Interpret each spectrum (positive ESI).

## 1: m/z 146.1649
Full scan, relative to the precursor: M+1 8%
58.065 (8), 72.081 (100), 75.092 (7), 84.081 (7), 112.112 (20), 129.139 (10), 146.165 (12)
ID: [M+H]+ of spermidine (C7H19N3); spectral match. NCCCCNCCCN. (Organic nitrogen compounds / Organonitrogen compounds). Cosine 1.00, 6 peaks. Eluted at 609 s. Energy setting: 50.
Assigned peaks: 58.065 C3H8N+ (C4H12N2 lost); 72.081 C4H10N+ (*CCCCN); 75.092 C3H11N2+ (C4H9N lost); 129.139 C7H17N2+ (NH3 lost); 146.165 precursor

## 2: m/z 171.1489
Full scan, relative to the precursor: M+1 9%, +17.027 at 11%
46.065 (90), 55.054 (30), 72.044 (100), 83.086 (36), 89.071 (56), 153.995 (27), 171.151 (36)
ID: [M+H]+ of C9H18N2O: 3-Cyclohexyl-1,1-dimethylurea, CN(C)C(=O)NC1CCCCC1. Likely class: Organic carbonic acids and derivatives. Eluted at 609 s. Energy setting: 50.
Possible structures for C9H18N2O [M+H]+ (probability): 3-Cyclohexyl-1,1-dimethylurea, CN(C)C(=O)NC1CCCCC1 (0.92); something else (0.08)
Assigned peaks: 46.065 C2H8N+; 55.054 C4H7+; 72.044 C3H6NO+ (C6H13N lost); 83.086 C6H11+ (*C1CCCCC1); 89.071 C3H9N2O+ (C6H10 lost); 171.151 precursor

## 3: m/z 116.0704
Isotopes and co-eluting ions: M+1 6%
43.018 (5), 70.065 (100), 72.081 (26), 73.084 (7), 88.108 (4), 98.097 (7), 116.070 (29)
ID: [M+H]+ of C5H9NO2: Proline, O=C(O)C1CCCN1. Likely class: Carboxylic acids and derivatives. Eluted at 609 s. Energy setting: 50.
Possible structures for C5H9NO2 [M+H]+ (probability): Proline, O=C(O)C1CCCN1 (0.95); something else (0.05)
Assigned peaks: 43.018 C2H3O+ (C3H7NO lost); 70.065 C4H8N+ pyrrolinium (proline/pyrrolidine immonium); 72.081 C4H10N+ (CO2 lost); 116.070 precursor

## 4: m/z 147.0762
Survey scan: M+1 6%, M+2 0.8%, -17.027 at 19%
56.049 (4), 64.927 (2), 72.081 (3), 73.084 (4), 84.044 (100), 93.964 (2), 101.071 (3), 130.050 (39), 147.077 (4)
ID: [M+H]+ of C5H10N2O3: Glutamine, NC(=O)CCC(N)C(=O)O. Likely class: Carboxylic acids and derivatives. Eluted at 610 s. Energy setting: 50.
Possible structures for C5H10N2O3 [M+H]+ (probability): Glutamine, NC(=O)CCC(N)C(=O)O (0.91); something else (0.09)
Assigned peaks: 84.044 C4H6NO+ (CH5NO2 lost); 130.050 C5H8NO3+ (NH3 lost); 147.077 precursor

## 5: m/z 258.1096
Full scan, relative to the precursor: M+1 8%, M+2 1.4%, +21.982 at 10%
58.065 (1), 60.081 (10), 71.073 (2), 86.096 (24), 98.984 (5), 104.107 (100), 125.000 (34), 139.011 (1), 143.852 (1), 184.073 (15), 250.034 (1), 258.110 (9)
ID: Level 2: Glycero-3-phosphocholine | C8H20NO6P | [M+H]+ | C[N+](C)(C)CCOP(=O)([O-])OCC(O)CO. Class: Glycerophospholipids. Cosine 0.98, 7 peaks. Eluted at 610 s. Energy setting: 50.
Assigned peaks: 58.065 C3H8N+; 60.081 C3H10N+; 86.096 C5H12N+; 98.984 H4O4P+; 104.107 C5H14NO+; 125.000 C2H6O4P+; 184.073 C5H15NO4P+ (C3H6O2 lost); 258.110 precursor

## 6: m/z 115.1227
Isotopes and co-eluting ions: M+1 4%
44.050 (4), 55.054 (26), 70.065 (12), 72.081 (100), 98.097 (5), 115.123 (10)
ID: Likely formula C6H14N2 ([M+H]+, ion C6H15N2+). Eluted at 610 s. Energy setting: 50.
Possible structures for C6H14N2 [M+H]+ (probability): 2,4,5-trimethylimidazolidine, CC1NC(C)C(C)N1 (0.05); 2-methyl-1,3-diazepane, CC1NCCCCN1 (0.04); N'-ethenylbutane-1,4-diamine, C=CNCCCCN (0.04); 2-(aziridin-1-yl)-2-methylpropan-1-amine, CC(C)(CN)N1CC1 (0.03); something else (0.84)
Assigned peaks: 44.050 C2H6N+ (C4H9N lost); 55.054 C4H7+ (C2H8N2 lost); 70.065 C4H8N+ (C2H7N lost); 72.081 C4H10N+ (C2H5N lost); 98.097 C6H12N+ (NH3 lost); 115.123 precursor

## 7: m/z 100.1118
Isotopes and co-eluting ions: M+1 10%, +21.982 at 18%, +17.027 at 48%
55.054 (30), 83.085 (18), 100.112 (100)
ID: Composition C6H14N+; not identified further. Eluted at 610 s. Energy setting: 50.
Assigned peaks: 55.054 C4H7+ (C2H7N lost); 83.085 C6H11+ (NH3 lost); 100.112 precursor

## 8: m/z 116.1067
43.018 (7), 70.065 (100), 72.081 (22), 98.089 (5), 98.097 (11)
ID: Composition C6H14NO+; not identified further. Eluted at 610 s. Energy setting: 50.
Assigned peaks: 43.018 C2H3O+ (C4H11N lost); 70.065 C4H8N+ (C2H6O lost); 72.081 C4H10N+ (C2H4O lost); 98.097 C6H12N+ (H2O lost)

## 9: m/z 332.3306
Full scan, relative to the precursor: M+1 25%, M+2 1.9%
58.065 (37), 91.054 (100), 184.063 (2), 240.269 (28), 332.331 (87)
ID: [M]+ of C23H42N: Benzyl-dimethyl-tetradecylammonium, CCCCCCCCCCCCCC[N+](C)(C)Cc1ccccc1, or an isomer much like it. Likely class: Benzene and substituted derivatives. Eluted at 611 s. Energy setting: 50.
Possible structures for C23H42N [M]+ (probability): Benzyl-dimethyl-tetradecylammonium, CCCCCCCCCCCCCC[N+](C)(C)Cc1ccccc1 (0.97); something else (0.03)
Assigned peaks: 58.065 C3H8N+; 91.054 C7H7+; 240.269 C16H34N+ (C7H8 lost); 332.331 precursor

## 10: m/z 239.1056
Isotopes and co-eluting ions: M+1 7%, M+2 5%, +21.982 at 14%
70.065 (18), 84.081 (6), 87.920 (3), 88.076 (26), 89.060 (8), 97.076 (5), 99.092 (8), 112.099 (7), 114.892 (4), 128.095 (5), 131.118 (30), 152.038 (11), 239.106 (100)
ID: Level 3: C8H18N2O4S | [M+H]+ | 4-(2-Hydroxyethyl)-1-piperazineethanesulfonic acid or isomer | O=S(=O)([O-])CCN1CC[NH+](CCO)CC1. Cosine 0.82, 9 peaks. Eluted at 612 s. Energy setting: 50.
Assigned peaks: 70.065 C4H8N+; 84.081 C5H10N+; 88.076 C4H10NO+; 97.076 C5H9N2+; 99.092 C5H11N2+; 131.118 C6H15N2O+; 152.038 C4H10NO3S+ (C4H9NO lost); 239.106 precursor

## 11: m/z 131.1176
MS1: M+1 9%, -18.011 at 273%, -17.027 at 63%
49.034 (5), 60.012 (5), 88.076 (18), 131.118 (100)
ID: Composition C6H15N2O+; not identified further. Possibly formed in the source. Eluted at 612 s. Energy setting: 50.
Assigned peaks: 88.076 C4H10NO+ (C2H5N lost); 131.118 precursor

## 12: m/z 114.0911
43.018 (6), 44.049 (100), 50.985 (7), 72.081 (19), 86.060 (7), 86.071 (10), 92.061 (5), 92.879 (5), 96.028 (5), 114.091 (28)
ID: Composition C6H12NO+; not identified further. Eluted at 612 s. Energy setting: 50.
Assigned peaks: 43.018 C2H3O+ (C4H9N lost); 44.049 C2H6N+ (C4H6O lost); 72.081 C4H10N+ (C2H2O lost); 86.060 C4H8NO+ (C2H4 lost); 114.091 precursor

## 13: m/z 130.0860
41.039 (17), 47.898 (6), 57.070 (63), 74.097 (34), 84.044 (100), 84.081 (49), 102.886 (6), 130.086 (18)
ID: Likely formula C6H11NO2 ([M+H]+, ion C6H12NO2+). Eluted at 612 s. Energy setting: 50.
Possible structures for C6H11NO2 [M+H]+ (probability): Pipecolic acid, O=C(O)C1CCCCN1 (0.20); cycloleucine, NC1(C(=O)O)CCCC1 (0.04); 2-imino-3-methylpentanoic acid, CCC(C)C(=N)C(=O)O (0.04); N-(2-methylpropyl)-2-oxoacetamide, CC(C)CNC(=O)C=O (0.03); something else (0.69)
Assigned peaks: 41.039 C3H5+ (C3H7NO2 lost); 57.070 C4H9+ (C2H3NO2 lost); 74.097 C4H12N+ (C2O2 lost); 84.044 C4H6NO+ (C2H6O lost); 84.081 C5H10N+ (CH2O2 lost); 130.086 precursor

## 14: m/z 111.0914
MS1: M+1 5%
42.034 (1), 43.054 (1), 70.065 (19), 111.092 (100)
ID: Composition C6H11N2+; not identified further. Eluted at 612 s. Energy setting: 50.
Assigned peaks: 42.034 C2H4N+ (C4H7N lost); 43.054 C3H7+ (C3H4N2 lost); 70.065 C4H8N+ (C2H3N lost); 111.092 precursor

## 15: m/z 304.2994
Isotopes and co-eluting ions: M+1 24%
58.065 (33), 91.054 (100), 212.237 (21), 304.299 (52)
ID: [M]+ of C21H38N: Benzododecinium, CCCCCCCCCCCC[N+](C)(C)Cc1ccccc1, or an isomer much like it. Likely class: Benzene and substituted derivatives. Eluted at 613 s. Energy setting: 50.
Possible structures for C21H38N [M]+ (probability): Benzododecinium, CCCCCCCCCCCC[N+](C)(C)Cc1ccccc1 (0.97); something else (0.03)
Assigned peaks: 58.065 C3H8N+; 91.054 C7H7+; 212.237 C14H30N+ (C7H8 lost); 304.299 precursor

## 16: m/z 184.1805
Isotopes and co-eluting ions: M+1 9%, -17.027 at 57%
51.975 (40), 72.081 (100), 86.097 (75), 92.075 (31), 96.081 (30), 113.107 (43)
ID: Composition C10H22N3+; not identified further. Eluted at 613 s. Energy setting: 50.
Assigned peaks: 72.081 C4H10N+; 86.097 C5H12N+ (C5H10N2 lost); 96.081 C6H10N+ (C4H12N2 lost); 113.107 C6H13N2+ (C4H9N lost)

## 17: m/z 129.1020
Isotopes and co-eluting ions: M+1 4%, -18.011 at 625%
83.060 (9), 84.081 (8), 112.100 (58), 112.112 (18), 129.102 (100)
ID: Composition C6H13N2O+; not identified further. Eluted at 613 s. Energy setting: 50.
Possible structures for C6H12N2O [M+H]+ (probability): 1-oxido-4-aza-1-azoniabicyclo[2.2.2]octane, [O-][N+]12CCN(CC1)CC2 (0.22); 6-hydroxy-1,6-diazabicyclo[3.2.1]octane, ON1CN2CCCC1C2 (0.04); something else (0.74)
Assigned peaks: 83.060 C4H7N2+ (C2H6O lost); 84.081 C5H10N+ (CH3NO lost); 129.102 precursor

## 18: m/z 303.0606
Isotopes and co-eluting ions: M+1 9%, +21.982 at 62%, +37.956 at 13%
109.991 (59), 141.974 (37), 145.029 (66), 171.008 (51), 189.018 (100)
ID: Unknown. Eluted at 613 s. Energy setting: 50.

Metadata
Organism or sample type: Plasmodium falciparum in human red blood cells
MS platform: Thermo Orbitrap Exploris 240
Strain: PfD7-GFP
Dose: 41 µM
Health: infected
Time: 8 h
Material: red blood cells
Run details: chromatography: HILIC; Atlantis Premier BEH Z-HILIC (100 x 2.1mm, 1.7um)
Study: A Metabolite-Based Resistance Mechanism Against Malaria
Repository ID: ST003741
